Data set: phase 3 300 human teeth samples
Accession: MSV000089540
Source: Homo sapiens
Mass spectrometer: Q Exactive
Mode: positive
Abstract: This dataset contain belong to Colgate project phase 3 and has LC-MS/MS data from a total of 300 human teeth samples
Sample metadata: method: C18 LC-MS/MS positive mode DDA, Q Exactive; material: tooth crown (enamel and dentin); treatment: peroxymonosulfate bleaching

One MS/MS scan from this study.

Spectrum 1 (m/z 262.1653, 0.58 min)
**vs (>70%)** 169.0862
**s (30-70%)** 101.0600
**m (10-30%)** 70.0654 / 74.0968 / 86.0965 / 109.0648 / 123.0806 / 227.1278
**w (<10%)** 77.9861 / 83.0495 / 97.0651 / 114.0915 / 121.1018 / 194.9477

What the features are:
1 (262.1653): Tentative composition C12H24NO5+.
Peak assignments: 227.1278 C12H19O4+ (loss of H2O + NH3); 169.0862 C9H13O3+ (loss of C3H11NO2); 121.1018 C9H13+; 109.0648 C7H9O+; 101.0600 C5H9O2+; 97.0651 C6H9O+; 83.0495 C5H7O+
